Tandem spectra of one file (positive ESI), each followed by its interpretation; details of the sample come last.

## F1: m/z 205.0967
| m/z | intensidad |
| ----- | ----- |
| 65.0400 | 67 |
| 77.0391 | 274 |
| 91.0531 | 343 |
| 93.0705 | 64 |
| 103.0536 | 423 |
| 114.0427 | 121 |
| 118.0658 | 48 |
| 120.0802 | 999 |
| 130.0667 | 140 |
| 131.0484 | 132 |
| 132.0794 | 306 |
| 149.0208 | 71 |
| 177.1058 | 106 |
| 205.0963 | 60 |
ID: C11H13N2O2+; most likely C11H12N2O2 as [M+H]+. No structure assigned. Class: Carboxylic acids and derivatives. Estimated probability 0.95. It comes off at 230 s.
Ranked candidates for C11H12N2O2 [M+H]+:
  O=C1CNC(=O)C(Cc2ccccc2)N1, p=30%
  O=C1N=C(CO)NC1Cc1ccccc1 (in silico), p=5%
  2-(aminomethyl)-4-benzyl-4H-1,3-oxazol-5-one, NCC1=NC(Cc2ccccc2)C(=O)O1, p=4%
  not listed, p=61%
Peaks:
  77.0391: C6H5+
  93.0705: C7H9+
  103.0536: C8H7+
  118.0658: C8H8N+ loss of C3H5NO2
  120.0802: C8H10N+ loss of C3H3NO2
  131.0484: C9H7O+ loss of C2H6N2O
  205.0963: C11H13N2O2+ precursor

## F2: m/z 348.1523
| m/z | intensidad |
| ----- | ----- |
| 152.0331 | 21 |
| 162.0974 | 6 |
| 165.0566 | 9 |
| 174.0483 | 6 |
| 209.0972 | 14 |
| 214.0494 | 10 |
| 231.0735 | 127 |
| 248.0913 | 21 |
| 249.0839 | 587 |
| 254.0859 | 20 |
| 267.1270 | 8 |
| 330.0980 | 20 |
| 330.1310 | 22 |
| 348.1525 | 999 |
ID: The ion is C15H23N3NaO5+. Another ion of the same compound would help confirm this. Estimated probability 0.98. It comes off at 238 s.
Peaks:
  231.0735: C10H12N2NaO3+
  249.0839: C10H14N2NaO4+ loss of C5H9NO
  348.1525: C15H23N3NaO5+ precursor

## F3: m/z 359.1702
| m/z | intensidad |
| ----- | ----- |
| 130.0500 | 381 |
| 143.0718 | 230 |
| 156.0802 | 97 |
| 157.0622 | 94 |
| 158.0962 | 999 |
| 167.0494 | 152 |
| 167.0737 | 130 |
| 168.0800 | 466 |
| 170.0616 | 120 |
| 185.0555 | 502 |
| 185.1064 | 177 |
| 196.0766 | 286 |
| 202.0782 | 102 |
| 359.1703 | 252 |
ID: C18H23N4O4+; most likely C18H22N4O4 as [M+H]+. No structure assigned. Class: Carboxylic acids and derivatives. Estimated probability 0.96. It comes off at 233 s.
Ranked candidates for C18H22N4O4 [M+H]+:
  CC1NC(C(=O)NC(CCC(N)=O)C(=O)O)Cc2c1[nH]c1ccccc21 (in silico), p=18%
  not listed, p=82%
Peaks:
  130.0500: C5H8NO3+
  156.0802: C11H10N+
  158.0962: C11H12N+
  167.0494: C12H7O+
  167.0737: C12H9N+•
  168.0800: C12H10N+
  185.0555: C7H9N2O4+
  185.1064: C12H13N2+
  196.0766: C13H10NO+
  202.0782: C16H10+•
  359.1703: C18H23N4O4+ precursor

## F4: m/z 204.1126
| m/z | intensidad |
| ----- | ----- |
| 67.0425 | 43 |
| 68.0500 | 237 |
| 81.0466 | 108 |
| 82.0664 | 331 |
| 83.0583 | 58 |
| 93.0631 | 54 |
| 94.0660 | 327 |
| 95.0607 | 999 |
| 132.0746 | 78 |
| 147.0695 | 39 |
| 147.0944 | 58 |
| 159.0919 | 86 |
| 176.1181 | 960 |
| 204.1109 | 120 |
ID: C11H14N3O+; most likely C11H13N3O as [M+H]+. No structure assigned. Estimated probability 0.92. It comes off at 243 s.
Peaks:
  68.0500: C4H6N+
  82.0664: C5H8N+
  94.0660: C6H8N+
  95.0607: C5H7N2+
  159.0919: C10H11N2+ loss of CH3NO
  176.1181: C10H14N3+ loss of CO

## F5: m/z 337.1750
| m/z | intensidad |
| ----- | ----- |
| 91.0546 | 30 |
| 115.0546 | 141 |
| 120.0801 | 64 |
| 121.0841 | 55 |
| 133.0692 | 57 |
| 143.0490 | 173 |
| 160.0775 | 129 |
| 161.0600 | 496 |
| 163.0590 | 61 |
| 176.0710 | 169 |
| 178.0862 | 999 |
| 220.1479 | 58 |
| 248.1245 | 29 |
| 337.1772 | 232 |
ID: C17H25N2O5+; most likely C17H24N2O5 as [M+H]+. No structure assigned. Estimated probability 0.98. It comes off at 259 s.
Ranked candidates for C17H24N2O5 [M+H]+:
  CCC(C)C(NC(=O)C1Cc2cc(O)c(O)cc2C(C)N1)C(=O)O (in silico), p=7%
  CC(C)CC(NC(=O)C1Cc2cc(O)c(O)cc2C(C)N1)C(=O)O (in silico), p=3%
  not listed, p=90%
Peaks:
  115.0546: C9H7+
  120.0801: C8H10N+
  143.0490: C10H7O+
  161.0600: C10H9O2+
  176.0710: C10H10NO2+
  178.0862: C10H12NO2+
  337.1772: C17H25N2O5+ precursor

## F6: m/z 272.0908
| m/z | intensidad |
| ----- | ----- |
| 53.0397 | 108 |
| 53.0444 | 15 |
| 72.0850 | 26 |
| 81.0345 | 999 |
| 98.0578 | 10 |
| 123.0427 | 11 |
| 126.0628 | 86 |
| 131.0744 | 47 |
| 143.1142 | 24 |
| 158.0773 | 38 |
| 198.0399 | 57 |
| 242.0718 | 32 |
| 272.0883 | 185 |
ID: The ion is C15H14NO4+. Another ion of the same compound would help confirm this. Estimated probability 0.96. It comes off at 255 s.
Peaks:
  53.0397: C4H5+
  81.0345: C5H5O+

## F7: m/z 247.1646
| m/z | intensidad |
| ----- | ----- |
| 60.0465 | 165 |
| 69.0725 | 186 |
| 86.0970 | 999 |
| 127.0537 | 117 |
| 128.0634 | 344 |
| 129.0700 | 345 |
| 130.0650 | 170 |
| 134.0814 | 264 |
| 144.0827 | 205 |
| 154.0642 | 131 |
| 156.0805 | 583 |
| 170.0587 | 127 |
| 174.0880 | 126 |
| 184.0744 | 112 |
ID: C11H23N2O4+; most likely C11H22N2O4 as [M+H]+. No structure assigned. Class: Carboxylic acids and derivatives. Estimated probability 0.90. It comes off at 260 s.
Peaks:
  86.0970: C5H12N+
  127.0537: C10H7+
  128.0634: C10H8+•
  129.0700: C10H9+
  130.0650: C9H8N+
  134.0814: C5H12NO3+

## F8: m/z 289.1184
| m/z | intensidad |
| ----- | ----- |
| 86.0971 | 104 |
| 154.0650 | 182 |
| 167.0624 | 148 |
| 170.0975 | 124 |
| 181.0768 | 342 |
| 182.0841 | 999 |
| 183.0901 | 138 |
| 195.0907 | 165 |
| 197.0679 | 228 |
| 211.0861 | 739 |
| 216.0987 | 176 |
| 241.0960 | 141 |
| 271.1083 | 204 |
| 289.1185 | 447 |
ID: C15H17N2O4+; most likely C15H16N2O4 as [M+H]+. No structure assigned. Estimated probability 0.95. It comes off at 252 s.
Ranked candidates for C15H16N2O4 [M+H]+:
  OCC(O)C(O)C(O)c1nccc2c1[nH]c1ccccc12 (in silico), p=15%
  not listed, p=85%
Peaks:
  86.0971: C5H12N+
  154.0650: C11H8N+
  170.0975: C12H12N+
  181.0768: C12H9N2+
  182.0841: C12H10N2+•
  195.0907: C13H11N2+ loss of C2H6O4
  197.0679: C9H11NO4+•
  211.0861: C13H11N2O+ loss of C2H6O3
  241.0960: C14H13N2O2+ loss of CH4O2
  271.1083: C15H15N2O3+ loss of H2O
  289.1185: C15H17N2O4+ precursor

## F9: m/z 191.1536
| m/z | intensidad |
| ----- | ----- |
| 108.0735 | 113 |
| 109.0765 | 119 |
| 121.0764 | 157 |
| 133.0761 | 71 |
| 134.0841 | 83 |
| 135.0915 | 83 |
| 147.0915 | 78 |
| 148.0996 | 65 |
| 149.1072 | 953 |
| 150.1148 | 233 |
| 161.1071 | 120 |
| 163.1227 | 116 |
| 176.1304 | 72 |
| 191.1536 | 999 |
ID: The ion is C12H19N2+. Estimated probability 0.99. It comes off at 256 s.
Peaks:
  109.0765: C6H9N2+ loss of C6H10
  121.0764: C7H9N2+ loss of C5H10
  133.0761: C8H9N2+ loss of C4H10
  135.0915: C8H11N2+ loss of C4H8
  147.0915: C9H11N2+ loss of C3H8
  149.1072: C9H13N2+ loss of C3H6
  150.1148: C9H14N2+•
  161.1071: C10H13N2+ loss of C2H6
  163.1227: C10H15N2+ loss of C2H4
  191.1536: C12H19N2+ precursor

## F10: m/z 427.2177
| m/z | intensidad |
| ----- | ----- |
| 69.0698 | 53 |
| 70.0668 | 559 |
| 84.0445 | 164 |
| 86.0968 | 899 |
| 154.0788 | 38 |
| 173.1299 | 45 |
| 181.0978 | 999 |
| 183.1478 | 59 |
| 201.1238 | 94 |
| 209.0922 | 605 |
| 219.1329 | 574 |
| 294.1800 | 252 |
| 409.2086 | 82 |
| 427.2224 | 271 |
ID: C19H31N4O7+; most likely C19H30N4O7 as [M+H]+. No structure assigned. Class: Polypeptides. Estimated probability 0.99. It comes off at 259 s.
Peaks:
  69.0698: C5H9+
  84.0445: C4H6NO+
  86.0968: C5H12N+
  173.1299: C8H17N2O2+
  181.0978: C9H13N2O2+
  201.1238: C9H17N2O3+
  209.0922: C10H13N2O3+
  219.1329: C9H19N2O4+
  294.1800: C15H24N3O3+
  409.2086: C19H29N4O6+ loss of H2O
  427.2224: C19H31N4O7+ precursor

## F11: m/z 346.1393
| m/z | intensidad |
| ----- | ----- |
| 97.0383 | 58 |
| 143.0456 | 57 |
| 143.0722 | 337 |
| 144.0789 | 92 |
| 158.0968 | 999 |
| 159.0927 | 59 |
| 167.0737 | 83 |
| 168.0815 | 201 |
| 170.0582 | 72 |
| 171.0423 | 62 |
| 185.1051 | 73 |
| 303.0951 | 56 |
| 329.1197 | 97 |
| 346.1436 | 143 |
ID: C17H20N3O5+; most likely C17H19N3O5 as [M+H]+. No structure assigned. Class: Carboxylic acids and derivatives. Estimated probability 0.97. It comes off at 248 s.
Ranked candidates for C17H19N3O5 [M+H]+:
  CC1NC(C(=O)NC(CC(=O)O)C(=O)O)Cc2c1[nH]c1ccccc21 (in silico), p=14%
  not listed, p=86%
Peaks:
  143.0456: C5H7N2O3+
  143.0722: C10H9N+•
  158.0968: C11H12N+
  159.0927: C10H11N2+
  168.0815: C12H10N+
  346.1436: C17H20N3O5+ precursor

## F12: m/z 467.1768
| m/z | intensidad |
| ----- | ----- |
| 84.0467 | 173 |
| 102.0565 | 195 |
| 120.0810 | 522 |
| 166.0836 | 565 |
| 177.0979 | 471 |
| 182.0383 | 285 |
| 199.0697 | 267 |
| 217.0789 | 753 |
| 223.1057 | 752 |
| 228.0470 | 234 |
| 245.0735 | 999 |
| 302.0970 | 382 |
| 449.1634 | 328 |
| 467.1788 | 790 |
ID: C20H27N4O9+; most likely C20H26N4O9 as [M+H]+. No structure assigned. Class: Polypeptides. Estimated probability 0.94. It comes off at 265 s.
Peaks:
  120.0810: C8H10N+
  177.0979: C5H13N4O3+
  228.0470: C4H10N3O8+
  245.0735: C4H13N4O8+
  302.0970: C11H16N3O7+
  467.1788: C20H27N4O9+ precursor

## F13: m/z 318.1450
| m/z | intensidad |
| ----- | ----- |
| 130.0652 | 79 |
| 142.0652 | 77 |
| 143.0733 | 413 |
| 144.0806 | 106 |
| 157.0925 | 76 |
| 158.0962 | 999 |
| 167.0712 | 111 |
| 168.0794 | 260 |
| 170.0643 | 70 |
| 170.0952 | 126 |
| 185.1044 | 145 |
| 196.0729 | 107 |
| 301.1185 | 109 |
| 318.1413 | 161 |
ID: C16H20N3O4+; most likely C16H19N3O4 as [M+H]+. No structure assigned. Class: Harmala alkaloids. Estimated probability 0.96. It comes off at 250 s.
Ranked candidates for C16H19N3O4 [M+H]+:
  CC1NC(C(=O)NC(CO)C(=O)O)Cc2c1[nH]c1ccccc21 (in silico), p=19%
  not listed, p=81%
Peaks:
  130.0652: C9H8N+
  142.0652: C10H8N+
  143.0733: C10H9N+•
  144.0806: C10H10N+
  158.0962: C11H12N+
  167.0712: C9H11O3+
  168.0794: C9H12O3+•
  196.0729: C8H10N3O3+
  301.1185: C16H17N2O4+ loss of NH3

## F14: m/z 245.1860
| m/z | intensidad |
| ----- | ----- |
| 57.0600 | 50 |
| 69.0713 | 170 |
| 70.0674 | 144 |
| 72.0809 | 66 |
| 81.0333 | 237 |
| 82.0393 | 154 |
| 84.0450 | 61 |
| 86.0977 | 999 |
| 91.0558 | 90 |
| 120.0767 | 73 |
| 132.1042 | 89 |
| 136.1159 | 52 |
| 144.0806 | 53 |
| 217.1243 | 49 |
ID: C12H25N2O3+; most likely C12H24N2O3 as [M+H]+. No structure assigned. Estimated probability 0.95. It comes off at 270 s.
Peaks:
  72.0809: C4H10N+
  81.0333: C5H5O+
  84.0450: C4H6NO+
  86.0977: C5H12N+

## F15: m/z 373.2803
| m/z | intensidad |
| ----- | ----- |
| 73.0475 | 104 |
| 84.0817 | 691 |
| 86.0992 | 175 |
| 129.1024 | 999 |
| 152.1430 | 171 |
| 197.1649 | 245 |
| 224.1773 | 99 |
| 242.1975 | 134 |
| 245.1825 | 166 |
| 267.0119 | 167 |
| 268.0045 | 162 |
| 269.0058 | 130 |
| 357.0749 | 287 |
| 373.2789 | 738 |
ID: C18H37N4O4+; most likely C18H36N4O4 as [M+H]+. No structure assigned. Estimated probability 0.95. It comes off at 248 s.
Peaks:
  84.0817: C5H10N+
  129.1024: C6H13N2O+
  152.1430: C10H18N+
  197.1649: C11H21N2O+
  373.2789: C18H37N4O4+ precursor

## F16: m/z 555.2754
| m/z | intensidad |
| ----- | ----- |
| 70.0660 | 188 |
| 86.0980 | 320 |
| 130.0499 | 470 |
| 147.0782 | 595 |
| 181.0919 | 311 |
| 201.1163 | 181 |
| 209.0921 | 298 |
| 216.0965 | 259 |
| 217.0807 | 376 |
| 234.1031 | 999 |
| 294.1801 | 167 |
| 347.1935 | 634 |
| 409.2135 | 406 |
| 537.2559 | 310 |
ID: C24H39N6O9+; most likely C24H38N6O9 as [M+H]+. No structure assigned. Class: Polypeptides. Estimated probability 0.96. It comes off at 259 s.
Peaks:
  70.0660: C4H8N+
  130.0499: C5H8NO3+
  147.0782: C8H9N3+•
  201.1163: C13H15NO+•
  209.0921: C10H13N2O3+
  216.0965: C6H12N6O3+•
  234.1031: C15H12N3+
  347.1935: C14H27N4O6+
  409.2135: C22H27N5O3+•

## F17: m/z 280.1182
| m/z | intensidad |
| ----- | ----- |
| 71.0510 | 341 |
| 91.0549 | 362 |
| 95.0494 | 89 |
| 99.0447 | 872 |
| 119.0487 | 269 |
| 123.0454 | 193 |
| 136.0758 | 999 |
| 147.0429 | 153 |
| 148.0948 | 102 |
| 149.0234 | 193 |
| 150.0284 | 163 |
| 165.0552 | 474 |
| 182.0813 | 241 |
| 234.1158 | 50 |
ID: C14H18NO5+; most likely C14H17NO5 as [M+H]+. No structure assigned. Class: Carboxylic acids and derivatives. Estimated probability 0.99. It comes off at 273 s.
Ranked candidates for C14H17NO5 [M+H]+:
  CC(=O)CCC(=O)NC(Cc1ccc(O)cc1)C(=O)O (in silico), p=10%
  not listed, p=90%
Peaks:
  91.0549: C7H7+
  95.0494: C6H7O+
  99.0447: C5H7O2+
  119.0487: C8H7O+
  123.0454: C7H7O2+
  136.0758: C8H10NO+
  149.0234: C8H5O3+
  165.0552: C9H9O3+
  182.0813: C9H12NO3+ loss of C5H6O2

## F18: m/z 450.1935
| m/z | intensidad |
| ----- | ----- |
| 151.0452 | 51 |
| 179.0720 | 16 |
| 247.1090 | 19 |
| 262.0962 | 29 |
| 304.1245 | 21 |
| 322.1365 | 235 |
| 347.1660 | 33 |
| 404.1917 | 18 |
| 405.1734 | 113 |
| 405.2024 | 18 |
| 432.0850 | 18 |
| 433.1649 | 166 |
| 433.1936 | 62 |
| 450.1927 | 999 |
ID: C18H29N5NaO7+; most likely C18H29N5O7 as [M+Na]+. No structure assigned. Class: Polypeptides. Another ion of the same compound would help confirm this. Estimated probability 0.92. It comes off at 230 s.
Peaks:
  404.1917: C17H27N5NaO5+ loss of CH2O2
  405.1734: C17H26N4NaO6+ loss of CH3NO
  433.1936: C18H28N5NaO6+•
  450.1927: C18H29N5NaO7+ precursor

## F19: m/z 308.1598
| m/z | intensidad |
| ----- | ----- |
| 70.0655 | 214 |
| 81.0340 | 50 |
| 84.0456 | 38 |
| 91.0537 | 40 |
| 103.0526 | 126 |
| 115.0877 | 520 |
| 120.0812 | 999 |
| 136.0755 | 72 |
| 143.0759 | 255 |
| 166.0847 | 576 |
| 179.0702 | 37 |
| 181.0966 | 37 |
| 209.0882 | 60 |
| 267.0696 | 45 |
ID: C15H22N3O4+; most likely C15H21N3O4 as [M+H]+. No structure assigned. Estimated probability 0.94. It comes off at 263 s.
Peaks:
  70.0655: C4H8N+
  81.0340: C5H5O+
  115.0877: C5H11N2O+
  120.0812: C8H10N+
  136.0755: C8H10NO+

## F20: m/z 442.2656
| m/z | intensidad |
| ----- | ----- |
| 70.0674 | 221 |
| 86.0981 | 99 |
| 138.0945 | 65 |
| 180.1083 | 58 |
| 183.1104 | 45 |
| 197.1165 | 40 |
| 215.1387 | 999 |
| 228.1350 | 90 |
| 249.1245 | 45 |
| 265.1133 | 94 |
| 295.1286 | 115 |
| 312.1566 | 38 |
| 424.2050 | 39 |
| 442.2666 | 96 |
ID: C20H36N5O6+; most likely C20H35N5O6 as [M+H]+. No structure assigned. Estimated probability 0.92. It comes off at 269 s.
Peaks:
  183.1104: C4H15N4O4+
  197.1165: C11H17O3+
  215.1387: C10H19N2O3+
  228.1350: C10H18N3O3+
  249.1245: C13H17N2O3+
  265.1133: C8H17N4O6+
  295.1286: C14H19N2O5+
  442.2666: C20H36N5O6+ precursor

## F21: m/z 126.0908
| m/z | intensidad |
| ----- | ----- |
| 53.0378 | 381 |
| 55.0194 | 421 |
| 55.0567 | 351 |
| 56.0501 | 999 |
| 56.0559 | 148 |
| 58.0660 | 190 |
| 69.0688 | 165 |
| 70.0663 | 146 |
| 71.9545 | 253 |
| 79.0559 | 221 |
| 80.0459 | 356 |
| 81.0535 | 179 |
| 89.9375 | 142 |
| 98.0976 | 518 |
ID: The ion is C7H12NO+. May be an in-source fragment. Estimated probability 0.97. It comes off at 244 s.
Peaks:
  53.0378: C4H5+ loss of C3H7NO
  56.0501: C3H6N+ loss of C4H6O
  58.0660: C3H8N+ loss of C4H4O
  69.0688: C5H9+ loss of C2H3NO
  70.0663: C4H8N+ loss of C3H4O
  98.0976: C6H12N+ loss of CO

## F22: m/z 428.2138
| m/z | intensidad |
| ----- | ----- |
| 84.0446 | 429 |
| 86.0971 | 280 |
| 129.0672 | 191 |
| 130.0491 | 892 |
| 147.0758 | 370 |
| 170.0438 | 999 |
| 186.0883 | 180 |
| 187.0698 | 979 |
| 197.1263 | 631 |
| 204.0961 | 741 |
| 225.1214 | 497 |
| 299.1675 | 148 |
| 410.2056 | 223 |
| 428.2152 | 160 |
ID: C18H30N5O7+; most likely C18H29N5O7 as [M+H]+. No structure assigned. Class: Polypeptides. Estimated probability 0.99. It comes off at 230 s.
Peaks:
  84.0446: C4H6NO+
  86.0971: C5H12N+
  129.0672: C5H9N2O2+
  130.0491: C5H8NO3+
  147.0758: C5H11N2O3+
  186.0883: C7H12N3O3+
  187.0698: C5H9N5O3+•
  197.1263: C8H15N5O+•
  410.2056: C18H28N5O6+ loss of H2O
  428.2152: C18H30N5O7+ precursor

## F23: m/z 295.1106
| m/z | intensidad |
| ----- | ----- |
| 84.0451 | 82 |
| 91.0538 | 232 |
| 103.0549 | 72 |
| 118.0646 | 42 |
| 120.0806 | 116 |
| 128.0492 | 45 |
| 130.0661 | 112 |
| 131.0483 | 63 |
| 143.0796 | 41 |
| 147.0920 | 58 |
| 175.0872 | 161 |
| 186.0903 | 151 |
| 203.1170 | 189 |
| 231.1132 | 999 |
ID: C14H19N2O3S+; most likely C14H18N2O3S as [M+H]+. No structure assigned. Class: Carboxylic acids and derivatives. Estimated probability 0.98. It comes off at 239 s.
Peaks:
  84.0451: C4H6NO+
  91.0538: C7H7+
  103.0549: C8H7+
  118.0646: C8H8N+
  120.0806: C8H10N+
  128.0492: C9H6N+
  130.0661: C9H8N+
  131.0483: C9H7O+
  147.0920: C9H11N2+
  175.0872: C10H11N2O+
  186.0903: C12H12NO+
  203.1170: C12H15N2O+ loss of C2H4O2S
  231.1132: C13H15N2O2+ loss of CH4OS

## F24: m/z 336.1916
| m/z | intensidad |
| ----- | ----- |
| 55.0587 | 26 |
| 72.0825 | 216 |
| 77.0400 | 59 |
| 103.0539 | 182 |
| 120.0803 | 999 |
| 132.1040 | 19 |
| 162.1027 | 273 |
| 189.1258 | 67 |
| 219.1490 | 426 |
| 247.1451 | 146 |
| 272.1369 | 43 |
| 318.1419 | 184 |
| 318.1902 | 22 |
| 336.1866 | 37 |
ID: C17H26N3O4+; most likely C17H25N3O4 as [M+H]+. No structure assigned. Estimated probability 0.94. It comes off at 255 s.
Ranked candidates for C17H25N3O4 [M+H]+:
  Phe-Val-Ala, CC(NC(=O)C(NC(=O)C(N)Cc1ccccc1)C(C)C)C(=O)O, p=45%
  Phe-Ala-Val, CC(NC(=O)C(N)Cc1ccccc1)C(=O)NC(C(=O)O)C(C)C, p=8%
  not listed, p=47%
Peaks:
  103.0539: C8H7+
  120.0803: C8H10N+
  162.1027: C9H12N3+
  219.1490: C13H19N2O+
  247.1451: C14H19N2O2+ loss of C3H7NO2

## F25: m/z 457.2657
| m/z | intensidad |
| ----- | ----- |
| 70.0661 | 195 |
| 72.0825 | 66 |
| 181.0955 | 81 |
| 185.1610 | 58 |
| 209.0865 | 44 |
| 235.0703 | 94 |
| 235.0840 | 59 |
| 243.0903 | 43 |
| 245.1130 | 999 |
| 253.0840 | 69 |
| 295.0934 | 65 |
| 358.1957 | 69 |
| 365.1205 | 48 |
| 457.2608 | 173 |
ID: C21H37N4O7+; most likely C21H36N4O7 as [M+H]+. No structure assigned. Estimated probability 0.94. It comes off at 234 s.
Peaks:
  70.0661: C4H8N+
  235.0703: C11H11N2O4+
  243.0903: C17H11N2+
  245.1130: C10H17N2O5+
  253.0840: C11H13N2O5+
  358.1957: C16H28N3O6+ loss of C5H9NO
  457.2608: C21H37N4O7+ precursor

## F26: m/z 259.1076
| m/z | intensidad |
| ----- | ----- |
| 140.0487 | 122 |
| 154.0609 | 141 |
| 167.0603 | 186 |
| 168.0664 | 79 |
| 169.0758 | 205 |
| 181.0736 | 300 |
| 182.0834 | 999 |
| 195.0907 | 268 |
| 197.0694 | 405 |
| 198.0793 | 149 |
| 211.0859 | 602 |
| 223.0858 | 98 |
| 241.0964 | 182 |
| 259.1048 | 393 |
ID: C14H15N2O3+; most likely C14H14N2O3 as [M+H]+. No structure assigned. Estimated probability 0.99. It comes off at 264 s.
Ranked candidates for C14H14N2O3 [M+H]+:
  OCC(O)C(O)c1nccc2c1[nH]c1ccccc12 (in silico), p=16%
  OC(O)C(O)Cc1nccc2c1[nH]c1ccccc12 (in silico), p=3%
  not listed, p=81%
Peaks:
  140.0487: C10H6N+
  167.0603: C11H7N2+ loss of C3H8O3
  169.0758: C11H9N2+ loss of C3H6O3
  181.0736: C9H11NO3+•
  182.0834: C12H10N2+•
  195.0907: C13H11N2+ loss of CH2O2 + H2O
  198.0793: C12H10N2O+•
  211.0859: C13H11N2O+ loss of CH4O2
  223.0858: C14H11N2O+ loss of 2 H2O
  241.0964: C14H13N2O2+ loss of H2O

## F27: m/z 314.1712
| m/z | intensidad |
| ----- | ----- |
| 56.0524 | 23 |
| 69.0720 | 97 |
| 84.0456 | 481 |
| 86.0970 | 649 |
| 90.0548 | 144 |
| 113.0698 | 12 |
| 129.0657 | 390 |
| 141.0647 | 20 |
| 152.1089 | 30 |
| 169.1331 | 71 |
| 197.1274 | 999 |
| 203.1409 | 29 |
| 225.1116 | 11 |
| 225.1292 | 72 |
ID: The ion is C14H24N3O5+. Estimated probability 1.00. It comes off at 271 s.
Peaks:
  84.0456: C4H6NO+
  86.0970: C5H12N+
  90.0548: C3H8NO2+
  129.0657: C5H9N2O2+
  169.1331: C9H17N2O+
  197.1274: C10H17N2O2+

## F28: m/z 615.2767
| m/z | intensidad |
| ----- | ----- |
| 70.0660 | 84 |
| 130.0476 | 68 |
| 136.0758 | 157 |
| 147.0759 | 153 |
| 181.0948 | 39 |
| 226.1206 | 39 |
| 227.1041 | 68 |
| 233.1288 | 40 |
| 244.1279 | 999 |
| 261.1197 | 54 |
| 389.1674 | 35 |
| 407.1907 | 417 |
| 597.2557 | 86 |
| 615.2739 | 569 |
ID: C29H39N6O9+; most likely C29H38N6O9 as [M+H]+. No structure assigned. Class: Polypeptides. Estimated probability 0.97. It comes off at 263 s.
Peaks:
  70.0660: C4H8N+
  136.0758: C8H10NO+
  147.0759: C5H11N2O3+
  233.1288: C13H17N2O2+
  261.1197: C9H17N4O5+
  615.2739: C29H39N6O9+ precursor

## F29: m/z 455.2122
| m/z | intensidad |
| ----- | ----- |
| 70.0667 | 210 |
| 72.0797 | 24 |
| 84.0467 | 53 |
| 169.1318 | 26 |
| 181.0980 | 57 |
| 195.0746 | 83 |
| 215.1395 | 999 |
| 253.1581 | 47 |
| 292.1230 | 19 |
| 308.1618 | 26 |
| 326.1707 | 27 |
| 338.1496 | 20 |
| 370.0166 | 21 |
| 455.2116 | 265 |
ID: C20H31N4O8+; most likely C20H30N4O8 as [M+H]+. No structure assigned. Estimated probability 0.92. It comes off at 240 s.
Ranked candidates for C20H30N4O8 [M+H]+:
  CC(C)C(NC(=O)C1CCCN1C(=O)C(CCC(=O)O)NC(=O)C1CCC(=O)N1)C(=O)O (in silico), p=20%
  not listed, p=80%
Peaks:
  181.0980: C9H13N2O2+
  215.1395: C10H19N2O3+
  253.1581: C18H21O+
  455.2116: C20H31N4O8+ precursor

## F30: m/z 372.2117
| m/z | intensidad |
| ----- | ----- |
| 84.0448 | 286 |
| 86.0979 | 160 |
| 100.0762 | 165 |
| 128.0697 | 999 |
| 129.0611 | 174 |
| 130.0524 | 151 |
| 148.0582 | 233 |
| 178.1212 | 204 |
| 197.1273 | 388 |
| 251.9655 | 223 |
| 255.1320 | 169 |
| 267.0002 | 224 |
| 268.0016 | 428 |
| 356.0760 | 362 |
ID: The ion is C17H30N3O6+. Estimated probability 0.93. It comes off at 234 s.
Peaks:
  84.0448: C4H6NO+
  100.0762: C5H10NO+
  128.0697: C6H10NO2+
  130.0524: C8H6N2+•
  197.1273: C10H17N2O2+

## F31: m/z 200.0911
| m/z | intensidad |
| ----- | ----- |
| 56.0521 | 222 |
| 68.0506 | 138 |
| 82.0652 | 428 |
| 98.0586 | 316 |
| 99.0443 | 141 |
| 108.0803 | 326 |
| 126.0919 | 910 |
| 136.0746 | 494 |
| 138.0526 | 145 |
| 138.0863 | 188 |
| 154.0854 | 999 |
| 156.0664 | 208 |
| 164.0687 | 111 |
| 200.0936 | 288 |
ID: The ion is C9H14NO4+. May be an in-source fragment. Estimated probability 0.99. It comes off at 253 s.
Peaks:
  68.0506: C4H6N+
  82.0652: C5H8N+
  99.0443: C5H7O2+
  108.0803: C7H10N+ loss of C2H4O4
  126.0919: C7H12NO+ loss of C2H2O3
  154.0854: C8H12NO2+ loss of CH2O2
  156.0664: C7H10NO3+ loss of C2H4O
  200.0936: C9H14NO4+ precursor

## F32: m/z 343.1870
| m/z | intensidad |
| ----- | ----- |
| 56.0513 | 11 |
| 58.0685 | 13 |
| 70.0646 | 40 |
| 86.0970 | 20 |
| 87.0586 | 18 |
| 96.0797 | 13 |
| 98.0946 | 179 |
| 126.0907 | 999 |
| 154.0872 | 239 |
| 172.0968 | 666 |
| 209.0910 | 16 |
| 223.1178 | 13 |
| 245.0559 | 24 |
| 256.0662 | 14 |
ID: The ion is C16H27N2O6+. Estimated probability 0.98. It comes off at 247 s.
Peaks:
  126.0907: C7H12NO+
  154.0872: C8H12NO2+
  172.0968: C8H14NO3+

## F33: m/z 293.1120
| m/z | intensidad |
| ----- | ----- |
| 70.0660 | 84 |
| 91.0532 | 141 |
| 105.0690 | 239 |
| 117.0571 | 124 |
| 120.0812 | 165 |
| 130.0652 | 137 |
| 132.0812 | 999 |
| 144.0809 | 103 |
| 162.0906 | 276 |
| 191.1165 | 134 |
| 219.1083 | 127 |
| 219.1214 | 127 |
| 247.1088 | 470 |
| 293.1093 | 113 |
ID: C14H17N2O5+; most likely C14H16N2O5 as [M+H]+. No structure assigned. Class: Carboxylic acids and derivatives. Estimated probability 0.93. It comes off at 232 s.
Peaks:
  70.0660: C4H8N+
  91.0532: C7H7+
  105.0690: C8H9+
  117.0571: C8H7N+•
  120.0812: C8H10N+
  130.0652: C9H8N+
  132.0812: C9H10N+
  144.0809: C10H10N+
  162.0906: C10H12NO+
  247.1088: C13H15N2O3+ loss of CH2O2

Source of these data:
Source given for the study: vinegar
Acquired on: Agilent 5977B,  TripleTOF5600
Material: commercial vinegar
Study: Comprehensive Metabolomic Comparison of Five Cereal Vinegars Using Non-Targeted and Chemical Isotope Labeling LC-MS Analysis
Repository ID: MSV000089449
